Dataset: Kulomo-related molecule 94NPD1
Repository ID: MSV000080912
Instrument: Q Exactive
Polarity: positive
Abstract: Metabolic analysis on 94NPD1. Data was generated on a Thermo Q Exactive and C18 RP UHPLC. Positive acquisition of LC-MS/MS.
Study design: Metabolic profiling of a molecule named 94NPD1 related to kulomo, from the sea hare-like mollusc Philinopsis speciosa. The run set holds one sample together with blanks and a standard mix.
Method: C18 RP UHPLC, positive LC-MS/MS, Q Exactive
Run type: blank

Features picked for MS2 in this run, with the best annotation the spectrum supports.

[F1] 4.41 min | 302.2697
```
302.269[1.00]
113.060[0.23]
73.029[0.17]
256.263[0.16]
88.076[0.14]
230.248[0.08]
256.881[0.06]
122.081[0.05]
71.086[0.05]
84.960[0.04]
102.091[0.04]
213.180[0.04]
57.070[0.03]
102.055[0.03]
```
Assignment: Composition C17H36NO3+; not identified further.
Peak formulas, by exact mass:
57.070 = C4H9+
71.086 = C5H11+
73.029 = C3H5O2+
88.076 = C4H10NO+
102.055 = C4H8NO2+
102.091 = C5H12NO+
113.060 = C6H9O2+ (loss of C11H27NO)
122.081 = C4H12NO3+ (loss of C13H24)
230.248 = C14H32NO+ (loss of C3H4O2)
256.263 = C16H34NO+ (loss of CH2O2)
302.269 = C17H36NO3+ (precursor)

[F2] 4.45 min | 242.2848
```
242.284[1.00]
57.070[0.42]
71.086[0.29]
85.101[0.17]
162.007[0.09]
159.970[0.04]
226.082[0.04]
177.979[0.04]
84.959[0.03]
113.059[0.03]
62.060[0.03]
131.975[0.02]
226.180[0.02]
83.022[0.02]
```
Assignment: Composition C16H36N+; not identified further.
Peak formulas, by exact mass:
57.070 = C4H9+ (loss of C12H27N)
71.086 = C5H11+ (loss of C11H25N)
85.101 = C6H13+ (loss of C10H23N)
242.284 = C16H36N+ (precursor)

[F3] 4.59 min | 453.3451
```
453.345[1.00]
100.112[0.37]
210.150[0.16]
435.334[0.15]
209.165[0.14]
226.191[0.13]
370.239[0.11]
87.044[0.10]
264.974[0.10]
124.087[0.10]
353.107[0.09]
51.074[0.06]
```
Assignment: Composition C24H45N4O4+; not identified further. Likely class: Lactams.
Peak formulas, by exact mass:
87.044 = C4H7O2+
100.112 = C6H14N+
124.087 = C6H10N3+
209.165 = C12H21N2O+
210.150 = C12H20NO2+
226.191 = C12H24N3O+
435.334 = C24H43N4O3+ (loss of H2O)
453.345 = C24H45N4O4+ (precursor)

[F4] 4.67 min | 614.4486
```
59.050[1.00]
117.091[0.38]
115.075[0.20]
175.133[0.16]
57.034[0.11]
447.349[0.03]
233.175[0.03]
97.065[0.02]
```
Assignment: C30H64NO11+; most likely C30H60O11 as [M+NH4]+. No structure assigned.
Peak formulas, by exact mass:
57.034 = C3H5O+
59.050 = C3H7O+
115.075 = C6H11O2+
117.091 = C6H13O2+
175.133 = C9H19O3+
Candidates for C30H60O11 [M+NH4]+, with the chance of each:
CC(O)COC(C)COC(C)COC(C)COC(C)COC(C)COC(C)COC(C)COC(C)COCC1CO1 (in silico), p=0.16
CC(CO)OCC(C)OCC(C)OCC(C)OCC(C)OCC(C)OCC(C)OCC(C)OCC(C)OCC1CO1 (in silico), p=0.06
none of these, p=0.78

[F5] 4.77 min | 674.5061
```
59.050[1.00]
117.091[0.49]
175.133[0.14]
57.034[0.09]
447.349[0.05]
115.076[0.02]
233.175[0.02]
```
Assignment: Best structure, with high confidence: PPG (11), CC(O)COC(C)COC(C)COC(C)COC(C)COC(C)COC(C)COC(C)COC(C)COC(C)COC(C)CO (C33H68O12, [M+NH4]+). Likely class: Organooxygen compounds.
Peak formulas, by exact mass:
57.034 = C3H5O+
59.050 = C3H7O+
117.091 = C6H13O2+
175.133 = C9H19O3+
Candidates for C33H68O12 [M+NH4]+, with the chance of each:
PPG (11), CC(O)COC(C)COC(C)COC(C)COC(C)COC(C)COC(C)COC(C)COC(C)COC(C)COC(C)CO, p=0.94
none of these, p=0.06

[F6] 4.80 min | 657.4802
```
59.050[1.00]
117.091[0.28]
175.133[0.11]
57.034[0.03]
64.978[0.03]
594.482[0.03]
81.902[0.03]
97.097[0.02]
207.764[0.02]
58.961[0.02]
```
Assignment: Best structure, with high confidence: PPG (11), CC(O)COC(C)COC(C)COC(C)COC(C)COC(C)COC(C)COC(C)COC(C)COC(C)COC(C)CO (C33H68O12, [M+H]+).
Peak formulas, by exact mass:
59.050 = C3H7O+
117.091 = C6H13O2+
175.133 = C9H19O3+
Candidates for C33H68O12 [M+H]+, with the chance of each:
PPG (11), CC(O)COC(C)COC(C)COC(C)COC(C)COC(C)COC(C)COC(C)COC(C)COC(C)COC(C)CO, p=0.92
none of these, p=0.08

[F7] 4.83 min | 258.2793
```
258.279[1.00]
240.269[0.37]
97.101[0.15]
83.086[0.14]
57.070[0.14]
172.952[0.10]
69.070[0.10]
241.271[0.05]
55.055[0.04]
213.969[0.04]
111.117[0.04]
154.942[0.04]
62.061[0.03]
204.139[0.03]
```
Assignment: C16H36NO+; most likely C16H35NO as [M+H]+. No structure assigned.
Peak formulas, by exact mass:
55.055 = C4H7+
57.070 = C4H9+
62.061 = C2H8NO+ (loss of C14H28)
69.070 = C5H9+ (loss of C11H27NO)
83.086 = C6H11+ (loss of C10H25NO)
97.101 = C7H13+ (loss of C9H23NO)
111.117 = C8H15+ (loss of C8H21NO)
240.269 = C16H34N+ (loss of H2O)
258.279 = C16H36NO+ (precursor)
Candidates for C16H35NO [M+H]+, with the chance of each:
1-aminohexadecan-2-ol, CCCCCCCCCCCCCCC(O)CN, p=0.22
CCCCCCCCCCCCC(O)CCCN (in silico), p=0.03
none of these, p=0.75

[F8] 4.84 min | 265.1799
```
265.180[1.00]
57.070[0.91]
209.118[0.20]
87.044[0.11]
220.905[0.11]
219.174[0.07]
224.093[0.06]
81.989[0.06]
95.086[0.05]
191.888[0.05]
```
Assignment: C16H25O3+; most likely C16H24O3 as [M+H]+. No structure assigned.
Peak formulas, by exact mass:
57.070 = C4H9+
87.044 = C4H7O2+ (loss of C12H18O)
95.086 = C7H11+ (loss of C9H14O3)
209.118 = C12H17O3+ (loss of C4H8)
219.174 = C15H23O+ (loss of CH2O2)
265.180 = C16H25O3+ (precursor)
Candidates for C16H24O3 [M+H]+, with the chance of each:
2-(3,5-ditert-butyl-4-hydroxyphenyl)acetic acid, CC(C)(C)c1cc(CC(=O)O)cc(C(C)(C)C)c1O, p=0.17
Methyl 3,5-di-tert-butyl-4-hydroxybenzoate, COC(=O)c1cc(C(C)(C)C)c(O)c(C(C)(C)C)c1, p=0.13
none of these, p=0.70

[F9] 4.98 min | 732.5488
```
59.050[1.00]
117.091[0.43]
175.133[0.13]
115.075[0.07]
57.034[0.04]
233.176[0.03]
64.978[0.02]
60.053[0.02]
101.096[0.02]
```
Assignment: Best structure, with high confidence: PPG (12), CC(O)COC(C)COC(C)COC(C)COC(C)COC(C)COC(C)COC(C)COC(C)COC(C)COC(C)COC(C)CO (C36H74O13, [M+NH4]+).
Peak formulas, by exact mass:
59.050 = C3H7O+
115.075 = C6H11O2+
117.091 = C6H13O2+
175.133 = C9H19O3+
Candidates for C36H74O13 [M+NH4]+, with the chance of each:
PPG (12), CC(O)COC(C)COC(C)COC(C)COC(C)COC(C)COC(C)COC(C)COC(C)COC(C)COC(C)COC(C)CO, p=0.95
none of these, p=0.05

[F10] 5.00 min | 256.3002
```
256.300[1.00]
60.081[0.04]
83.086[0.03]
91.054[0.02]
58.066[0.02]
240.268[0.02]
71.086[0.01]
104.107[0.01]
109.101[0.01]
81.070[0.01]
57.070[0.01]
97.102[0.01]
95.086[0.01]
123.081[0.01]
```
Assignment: Composition C17H38N+; not identified further.
Peak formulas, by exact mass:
57.070 = C4H9+ (loss of C13H29N)
58.066 = C3H8N+ (loss of C14H30)
60.081 = C3H10N+ (loss of C14H28)
71.086 = C5H11+ (loss of C12H27N)
83.086 = C6H11+ (loss of C11H27N)
97.102 = C7H13+ (loss of C10H25N)
240.268 = C16H34N+ (loss of CH4)
256.300 = C17H38N+ (precursor)
Candidates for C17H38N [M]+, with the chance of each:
Trimethyltetradecylammonium, CCCCCCCCCCCCCC[N+](C)(C)C, p=0.30
none of these, p=0.70

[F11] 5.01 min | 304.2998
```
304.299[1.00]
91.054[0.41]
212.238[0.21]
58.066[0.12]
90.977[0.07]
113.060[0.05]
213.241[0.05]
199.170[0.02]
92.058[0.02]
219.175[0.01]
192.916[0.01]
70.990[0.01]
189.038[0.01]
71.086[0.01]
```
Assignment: Benzododecinium, CCCCCCCCCCCC[N+](C)(C)Cc1ccccc1 or a close isomer (C21H38N, [M]+).
Peak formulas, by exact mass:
58.066 = C3H8N+
91.054 = C7H7+
212.238 = C14H30N+ (loss of C7H8)
304.299 = C21H38N+ (precursor)
Candidates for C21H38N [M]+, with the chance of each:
Benzododecinium, CCCCCCCCCCCC[N+](C)(C)Cc1ccccc1, p=0.94
none of these, p=0.06

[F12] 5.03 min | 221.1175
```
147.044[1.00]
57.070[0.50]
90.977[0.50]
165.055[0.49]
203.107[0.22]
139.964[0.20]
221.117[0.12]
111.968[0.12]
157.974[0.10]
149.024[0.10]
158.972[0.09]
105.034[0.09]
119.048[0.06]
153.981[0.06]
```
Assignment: C13H17O3+; most likely C13H16O3 as [M+H]+. No structure assigned.
Peak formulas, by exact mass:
57.070 = C4H9+ (loss of C9H8O3)
105.034 = C7H5O+ (loss of C6H12O2)
119.048 = C8H7O+ (loss of C5H10O2)
147.044 = C9H7O2+ (loss of C4H10O)
149.024 = C8H5O3+ (loss of C5H12)
165.055 = C9H9O3+ (loss of C4H8)
203.107 = C13H15O2+ (loss of H2O)
221.117 = C13H17O3+ (precursor)
Candidates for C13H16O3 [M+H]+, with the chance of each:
3-(3-tert-butyl-4-hydroxyphenyl)prop-2-enoic acid, CC(C)(C)c1cc(C=CC(=O)O)ccc1O, p=0.41
3-(5-tert-butyl-2-hydroxyphenyl)prop-2-enoic acid, CC(C)(C)c1ccc(O)c(C=CC(=O)O)c1, p=0.06
none of these, p=0.53

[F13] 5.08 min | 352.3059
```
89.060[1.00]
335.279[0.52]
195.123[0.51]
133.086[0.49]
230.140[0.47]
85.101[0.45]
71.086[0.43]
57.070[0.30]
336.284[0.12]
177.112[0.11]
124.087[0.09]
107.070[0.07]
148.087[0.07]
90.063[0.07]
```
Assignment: C18H42NO5+; most likely C18H38O5 as [M+NH4]+. No structure assigned.
Peak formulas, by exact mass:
57.070 = C4H9+
71.086 = C5H11+
85.101 = C6H13+
107.070 = C4H11O3+
195.123 = C8H19O5+ (loss of C10H23N)
335.279 = C18H39O5+ (loss of NH3)
Candidates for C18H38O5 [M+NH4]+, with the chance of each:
2-[2-[2-(2-decoxyethoxy)ethoxy]ethoxy]ethanol, CCCCCCCCCCOCCOCCOCCOCCO, p=0.37
2-[2-[2-[2-(8-methylnonoxy)ethoxy]ethoxy]ethoxy]ethanol, CC(C)CCCCCCCOCCOCCOCCOCCO, p=0.05
none of these, p=0.58

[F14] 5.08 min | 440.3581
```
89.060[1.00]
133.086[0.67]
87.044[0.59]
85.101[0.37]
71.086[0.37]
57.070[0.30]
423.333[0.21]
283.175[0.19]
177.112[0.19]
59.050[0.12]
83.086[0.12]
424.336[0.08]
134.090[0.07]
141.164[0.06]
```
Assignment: C22H50NO7+; most likely C22H46O7 as [M+NH4]+. No structure assigned.
Peak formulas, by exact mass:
57.070 = C4H9+
59.050 = C3H7O+
71.086 = C5H11+
83.086 = C6H11+
85.101 = C6H13+
87.044 = C4H7O2+
89.060 = C4H9O2+
133.086 = C6H13O3+
141.164 = C10H21+
177.112 = C8H17O4+
283.175 = C12H27O7+ (loss of C10H23N)
423.333 = C22H47O7+ (loss of NH3)
Candidates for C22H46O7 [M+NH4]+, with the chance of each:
CCCCCCCCCCOCCOCCOCCOCCOCCOCCO, p=0.44
CC(C)CCCCCCCOCCOCCOCCOCCOCCOCCO, p=0.07
none of these, p=0.49

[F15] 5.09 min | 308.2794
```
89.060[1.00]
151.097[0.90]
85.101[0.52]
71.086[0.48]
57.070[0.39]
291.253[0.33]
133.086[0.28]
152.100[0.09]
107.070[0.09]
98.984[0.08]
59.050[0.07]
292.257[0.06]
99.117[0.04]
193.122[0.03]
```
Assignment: C16H38NO4+; most likely C16H34O4 as [M+NH4]+. No structure assigned.
Peak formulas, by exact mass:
57.070 = C4H9+
59.050 = C3H7O+
71.086 = C5H11+
85.101 = C6H13+
107.070 = C4H11O3+
151.097 = C6H15O4+ (loss of C10H23N)
291.253 = C16H35O4+ (loss of NH3)
Candidates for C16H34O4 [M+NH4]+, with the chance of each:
2-[2-(2-decoxyethoxy)ethoxy]ethanol, CCCCCCCCCCOCCOCCOCCO, p=0.49
2-[2-[2-(8-methylnonoxy)ethoxy]ethoxy]ethanol, CC(C)CCCCCCCOCCOCCOCCO, p=0.14
2-[2-[2-(3-methylnonoxy)ethoxy]ethoxy]ethanol, CCCCCCC(C)CCOCCOCCOCCO, p=0.06
2-[2-[2-(7-methylnonoxy)ethoxy]ethoxy]ethanol, CCC(C)CCCCCCOCCOCCOCCO, p=0.04
none of these, p=0.27

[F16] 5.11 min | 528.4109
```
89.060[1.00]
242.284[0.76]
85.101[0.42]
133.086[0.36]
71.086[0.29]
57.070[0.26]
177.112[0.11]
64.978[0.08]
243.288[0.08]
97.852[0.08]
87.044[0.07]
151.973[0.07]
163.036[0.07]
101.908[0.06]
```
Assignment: Composition C26H58NO9+; not identified further.
Peak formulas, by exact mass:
57.070 = C4H9+
71.086 = C5H11+
85.101 = C6H13+
87.044 = C4H7O2+
89.060 = C4H9O2+
133.086 = C6H13O3+
177.112 = C8H17O4+
242.284 = C16H36N+

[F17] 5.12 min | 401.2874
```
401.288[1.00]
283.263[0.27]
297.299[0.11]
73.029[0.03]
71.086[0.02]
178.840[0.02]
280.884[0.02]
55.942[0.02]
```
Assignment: C20H42NaO6+; most likely C20H42O6 as [M+Na]+. No structure assigned. Likely class: Organooxygen compounds. This ion alone may not settle the call.
Peak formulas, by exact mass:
71.086 = C5H11+
73.029 = C3H5O2+
283.263 = C18H35O2+ (loss of C2H7NaO4)
401.288 = C20H42NaO6+ (precursor)

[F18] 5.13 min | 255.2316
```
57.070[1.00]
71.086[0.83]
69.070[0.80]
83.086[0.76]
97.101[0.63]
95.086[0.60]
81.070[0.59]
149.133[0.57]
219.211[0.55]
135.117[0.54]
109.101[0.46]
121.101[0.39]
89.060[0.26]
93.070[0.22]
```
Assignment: Composition C16H31O2+; not identified further.
Peak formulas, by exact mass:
57.070 = C4H9+ (loss of C12H22O2)
69.070 = C5H9+ (loss of C11H22O2)
71.086 = C5H11+ (loss of C11H20O2)
81.070 = C6H9+ (loss of C10H22O2)
83.086 = C6H11+ (loss of C10H20O2)
93.070 = C7H9+ (loss of C9H22O2)
95.086 = C7H11+ (loss of C9H20O2)
97.101 = C7H13+ (loss of C9H18O2)
109.101 = C8H13+ (loss of C8H18O2)
121.101 = C9H13+ (loss of C7H18O2)
135.117 = C10H15+ (loss of C6H16O2)
219.211 = C16H27+ (loss of 2 H2O)

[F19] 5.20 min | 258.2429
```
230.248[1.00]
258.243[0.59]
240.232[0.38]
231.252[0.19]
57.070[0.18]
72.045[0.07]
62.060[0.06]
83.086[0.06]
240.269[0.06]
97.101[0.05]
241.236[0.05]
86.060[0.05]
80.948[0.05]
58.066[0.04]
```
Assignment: C15H32NO2+; most likely C15H31NO2 as [M+H]+. No structure assigned. Likely class: Carboxylic acids and derivatives.
Peak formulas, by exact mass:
57.070 = C4H9+
58.066 = C3H8N+
62.060 = C2H8NO+ (loss of C13H24O)
72.045 = C3H6NO+ (loss of C12H26O)
83.086 = C6H11+ (loss of C9H21NO2)
86.060 = C4H8NO+ (loss of C11H24O)
97.101 = C7H13+ (loss of C8H19NO2)
230.248 = C14H32NO+ (loss of CO)
240.232 = C15H30NO+ (loss of H2O)
258.243 = C15H32NO2+ (precursor)
Candidates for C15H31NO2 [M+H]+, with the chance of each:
CCCCCCCCCCCCN(C=O)CCO (in silico), p=0.20
none of these, p=0.80

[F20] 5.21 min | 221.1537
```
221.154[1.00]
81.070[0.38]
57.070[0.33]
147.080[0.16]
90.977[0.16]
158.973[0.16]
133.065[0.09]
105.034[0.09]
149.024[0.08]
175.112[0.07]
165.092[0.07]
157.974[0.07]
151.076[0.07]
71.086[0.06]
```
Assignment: C14H21O2+; most likely C14H20O2 as [M+H]+. No structure assigned.
Peak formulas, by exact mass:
57.070 = C4H9+ (loss of C10H12O2)
71.086 = C5H11+ (loss of C9H10O2)
81.070 = C6H9+ (loss of C8H12O2)
105.034 = C7H5O+ (loss of C7H16O)
133.065 = C9H9O+ (loss of C5H12O)
147.080 = C10H11O+ (loss of C4H10O)
151.076 = C9H11O2+ (loss of C5H10)
165.092 = C10H13O2+ (loss of C4H8)
175.112 = C12H15O+ (loss of C2H6O)
221.154 = C14H21O2+ (precursor)

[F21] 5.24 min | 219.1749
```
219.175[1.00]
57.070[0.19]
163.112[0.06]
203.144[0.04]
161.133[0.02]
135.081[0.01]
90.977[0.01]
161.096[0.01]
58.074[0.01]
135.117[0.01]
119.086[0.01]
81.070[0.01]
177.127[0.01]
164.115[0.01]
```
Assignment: C15H23O+; most likely C15H22O as [M+H]+. No structure assigned.
Peak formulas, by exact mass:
57.070 = C4H9+ (loss of C11H14O)
81.070 = C6H9+ (loss of C9H14O)
119.086 = C9H11+ (loss of C6H12O)
135.081 = C9H11O+ (loss of C6H12)
135.117 = C10H15+ (loss of C5H8O)
161.096 = C11H13O+ (loss of C4H10)
161.133 = C12H17+ (loss of C3H6O)
163.112 = C11H15O+ (loss of C4H8)
177.127 = C12H17O+ (loss of C3H6)
203.144 = C14H19O+ (loss of CH4)
219.175 = C15H23O+ (precursor)
Candidates, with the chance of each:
3,5-Di-tert-butylbenzaldehyde, CC(C)(C)c1cc(C=O)cc(C(C)(C)C)c1 as [M+H]+, p=0.37
3,5-Di-tert-butyl-4-hydroxybenzyl alcohol, CC(C)(C)c1cc(CO)cc(C(C)(C)C)c1O as [M+H-H2O]+, p=0.05
none of these, p=0.58

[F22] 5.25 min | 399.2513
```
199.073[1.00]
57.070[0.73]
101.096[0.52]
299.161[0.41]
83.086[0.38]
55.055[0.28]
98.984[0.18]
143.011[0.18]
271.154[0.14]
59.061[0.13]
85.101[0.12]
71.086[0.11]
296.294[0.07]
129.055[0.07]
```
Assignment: Best structure, with high confidence: Tri(butoxyethyl)phosphate, CCCCOCCOP(=O)(OCCOCCCC)OCCOCCCC (C18H39O7P, [M+H]+).
Peak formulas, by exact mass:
55.055 = C4H7+
57.070 = C4H9+ (*CCCC)
71.086 = C5H11+
83.086 = C6H11+
85.101 = C6H13+
98.984 = H4O4P+
101.096 = C6H13O+ (*CCOCCCC)
129.055 = C6H9O3+
143.011 = C2H8O5P+
199.073 = C6H16O5P+
299.161 = C12H28O6P+ (*OP(=O)(OCCOCCCC)OCCOCCCC)
Candidates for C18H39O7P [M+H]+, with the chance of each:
Tri(butoxyethyl)phosphate, CCCCOCCOP(=O)(OCCOCCCC)OCCOCCCC, p=0.94
none of these, p=0.06

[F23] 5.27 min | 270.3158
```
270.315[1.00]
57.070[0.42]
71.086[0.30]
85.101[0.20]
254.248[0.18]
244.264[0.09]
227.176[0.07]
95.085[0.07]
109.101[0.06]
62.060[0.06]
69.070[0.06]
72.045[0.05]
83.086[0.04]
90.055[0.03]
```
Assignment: Composition C18H40N+; not identified further.
Peak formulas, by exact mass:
57.070 = C4H9+
69.070 = C5H9+
71.086 = C5H11+ (loss of C13H29N)
83.086 = C6H11+ (loss of C12H29N)
85.101 = C6H13+ (loss of C12H27N)
270.315 = C18H40N+ (precursor)

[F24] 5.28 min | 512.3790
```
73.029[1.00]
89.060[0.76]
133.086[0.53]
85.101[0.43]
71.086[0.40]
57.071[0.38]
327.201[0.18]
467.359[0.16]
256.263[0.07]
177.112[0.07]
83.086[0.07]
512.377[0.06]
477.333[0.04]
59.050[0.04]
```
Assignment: C25H54NO9+; most likely C25H50O9 as [M+NH4]+. No structure assigned.
Peak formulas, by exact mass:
57.071 = C4H9+
71.086 = C5H11+
73.029 = C3H5O2+
83.086 = C6H11+
85.101 = C6H13+
89.060 = C4H9O2+
133.086 = C6H13O3+
177.112 = C8H17O4+
256.263 = C16H34NO+
327.201 = C14H31O8+ (loss of C11H23NO)
467.359 = C24H51O8+ (loss of CH3NO)
512.377 = C25H54NO9+ (precursor)
Candidates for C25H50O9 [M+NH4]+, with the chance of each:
CCCCCCCCCCOCCOCCOCCOCCOCCOCCOCCOC=O (in silico), p=0.16
none of these, p=0.84

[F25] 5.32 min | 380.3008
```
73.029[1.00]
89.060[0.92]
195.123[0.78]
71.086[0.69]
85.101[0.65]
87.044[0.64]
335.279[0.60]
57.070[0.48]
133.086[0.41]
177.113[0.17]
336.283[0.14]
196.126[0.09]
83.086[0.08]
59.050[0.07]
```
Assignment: C19H42NO6+; most likely C19H38O6 as [M+NH4]+. No structure assigned.
Peak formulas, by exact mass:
57.070 = C4H9+
59.050 = C3H7O+
71.086 = C5H11+
73.029 = C3H5O2+
83.086 = C6H11+
85.101 = C6H13+
87.044 = C4H7O2+
89.060 = C4H9O2+
133.086 = C6H13O3+
177.113 = C8H17O4+
195.123 = C8H19O5+ (loss of C11H23NO)
335.279 = C18H39O5+ (loss of CH3NO)
Candidates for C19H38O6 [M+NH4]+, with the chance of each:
CCCCCCCCCCOCCOCCOCCOCCOC=O (in silico), p=0.18
none of these, p=0.82

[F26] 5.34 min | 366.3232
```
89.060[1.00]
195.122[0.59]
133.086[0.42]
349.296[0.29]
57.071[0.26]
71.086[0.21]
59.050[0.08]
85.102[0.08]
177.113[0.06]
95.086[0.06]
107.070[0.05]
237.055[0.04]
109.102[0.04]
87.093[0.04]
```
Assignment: C19H44NO5+; most likely C19H40O5 as [M+NH4]+. No structure assigned. Likely class: Organooxygen compounds.
Peak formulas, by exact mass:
57.071 = C4H9+
59.050 = C3H7O+
71.086 = C5H11+
85.102 = C6H13+
95.086 = C7H11+
107.070 = C4H11O3+
195.122 = C8H19O5+ (loss of C11H25N)
349.296 = C19H41O5+ (loss of NH3)
Candidates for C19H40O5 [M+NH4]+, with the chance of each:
2-[2-[2-(2-undecoxyethoxy)ethoxy]ethoxy]ethanol, CCCCCCCCCCCOCCOCCOCCOCCO, p=0.50
2-[2-[2-[2-(9-methyldecoxy)ethoxy]ethoxy]ethoxy]ethanol, CC(C)CCCCCCCCOCCOCCOCCOCCO, p=0.04
none of these, p=0.46

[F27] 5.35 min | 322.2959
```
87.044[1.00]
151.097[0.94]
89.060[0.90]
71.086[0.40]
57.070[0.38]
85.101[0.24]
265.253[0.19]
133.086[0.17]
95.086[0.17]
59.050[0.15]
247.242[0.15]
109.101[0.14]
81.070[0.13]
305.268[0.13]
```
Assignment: C17H40NO4+; most likely C17H36O4 as [M+NH4]+. No structure assigned.
Peak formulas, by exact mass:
57.070 = C4H9+
59.050 = C3H7O+
71.086 = C5H11+
81.070 = C6H9+
85.101 = C6H13+
87.044 = C4H7O2+
95.086 = C7H11+
109.101 = C8H13+
151.097 = C6H15O4+ (loss of C11H25N)
305.268 = C17H37O4+ (loss of NH3)
Candidates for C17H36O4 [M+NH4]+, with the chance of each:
2-[2-(2-undecoxyethoxy)ethoxy]ethanol, CCCCCCCCCCCOCCOCCOCCO, p=0.39
none of these, p=0.61

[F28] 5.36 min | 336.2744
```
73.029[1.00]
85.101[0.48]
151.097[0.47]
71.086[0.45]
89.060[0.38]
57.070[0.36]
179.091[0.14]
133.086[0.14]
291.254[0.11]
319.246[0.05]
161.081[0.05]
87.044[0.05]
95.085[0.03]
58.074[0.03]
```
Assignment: C17H38NO5+; most likely C17H34O5 as [M+NH4]+. No structure assigned.
Peak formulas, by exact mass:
57.070 = C4H9+
71.086 = C5H11+
73.029 = C3H5O2+
85.101 = C6H13+
87.044 = C4H7O2+
151.097 = C6H15O4+ (loss of C11H23NO)
161.081 = C7H13O4+ (loss of C10H25NO)
179.091 = C7H15O5+ (loss of C10H23N)
291.254 = C16H35O4+ (loss of CH3NO)
319.246 = C17H35O5+ (loss of NH3)
Candidates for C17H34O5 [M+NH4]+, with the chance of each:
CCCCCCCCCCOCCOCCOCCOC=O (in silico), p=0.19
none of these, p=0.81

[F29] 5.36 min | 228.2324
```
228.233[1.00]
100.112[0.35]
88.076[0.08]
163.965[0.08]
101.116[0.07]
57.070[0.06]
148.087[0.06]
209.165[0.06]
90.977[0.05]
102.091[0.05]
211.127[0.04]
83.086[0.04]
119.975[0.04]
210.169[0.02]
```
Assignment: C14H30NO+; most likely C14H29NO as [M+H]+. No structure assigned.
Peak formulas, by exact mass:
57.070 = C4H9+ (loss of C10H21NO)
83.086 = C6H11+ (loss of C8H19NO)
88.076 = C4H10NO+ (loss of C10H20)
100.112 = C6H14N+ (loss of C8H16O)
102.091 = C5H12NO+ (loss of C9H18)
228.233 = C14H30NO+ (precursor)

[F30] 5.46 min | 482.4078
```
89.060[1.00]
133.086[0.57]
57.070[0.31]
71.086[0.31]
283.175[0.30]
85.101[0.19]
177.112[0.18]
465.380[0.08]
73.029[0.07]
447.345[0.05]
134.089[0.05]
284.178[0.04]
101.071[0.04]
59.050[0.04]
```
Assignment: C25H56NO7+; most likely C25H52O7 as [M+NH4]+. No structure assigned. Likely class: Organooxygen compounds.
Peak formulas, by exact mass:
57.070 = C4H9+
71.086 = C5H11+
73.029 = C3H5O2+
85.101 = C6H13+
283.175 = C12H27O7+ (loss of C13H29N)
465.380 = C25H53O7+ (loss of NH3)
Candidates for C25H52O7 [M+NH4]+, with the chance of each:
CCCCCCCCCCCCCOCCOCCOCCOCCOCCOCCO, p=0.30
CC(C)CCCCCCCCCCOCCOCCOCCOCCOCCOCCO, p=0.11
none of these, p=0.59

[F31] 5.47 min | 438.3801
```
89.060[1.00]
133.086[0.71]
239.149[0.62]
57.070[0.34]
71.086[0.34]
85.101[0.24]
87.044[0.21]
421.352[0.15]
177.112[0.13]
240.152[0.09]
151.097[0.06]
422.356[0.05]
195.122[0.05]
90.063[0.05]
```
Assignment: C23H52NO6+; most likely C23H48O6 as [M+NH4]+. No structure assigned.
Peak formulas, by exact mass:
57.070 = C4H9+
71.086 = C5H11+
85.101 = C6H13+
87.044 = C4H7O2+
151.097 = C6H15O4+
195.122 = C8H19O5+
239.149 = C10H23O6+ (loss of C13H29N)
421.352 = C23H49O6+ (loss of NH3)
Candidates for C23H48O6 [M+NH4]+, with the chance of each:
2-[2-[2-[2-(2-tridecoxyethoxy)ethoxy]ethoxy]ethoxy]ethanol, CCCCCCCCCCCCCOCCOCCOCCOCCOCCO, p=0.49
none of these, p=0.51

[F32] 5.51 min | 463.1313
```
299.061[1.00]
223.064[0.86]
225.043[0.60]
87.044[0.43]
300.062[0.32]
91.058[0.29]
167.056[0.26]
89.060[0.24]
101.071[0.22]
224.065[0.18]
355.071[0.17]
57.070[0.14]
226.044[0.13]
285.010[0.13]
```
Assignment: Composition C23H22F3N2O3S+; not identified further.
Peak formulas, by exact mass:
57.070 = C4H9+
87.044 = C4H7O2+
91.058 = C4H11S+
101.071 = C4H9N2O+

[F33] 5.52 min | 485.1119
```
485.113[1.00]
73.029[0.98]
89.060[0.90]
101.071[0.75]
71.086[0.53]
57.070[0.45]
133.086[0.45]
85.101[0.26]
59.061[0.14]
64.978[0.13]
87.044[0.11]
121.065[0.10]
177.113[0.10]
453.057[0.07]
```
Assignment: Composition C23H21F3N2NaO3S+; not identified further. This ion alone may not settle the call.
Peak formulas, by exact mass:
57.070 = C4H9+
59.061 = C2H7N2+
71.086 = C5H11+
73.029 = C3H5O2+
85.101 = C6H13+
87.044 = C4H7O2+
101.071 = C4H9N2O+
485.113 = C23H21F3N2NaO3S+ (precursor)
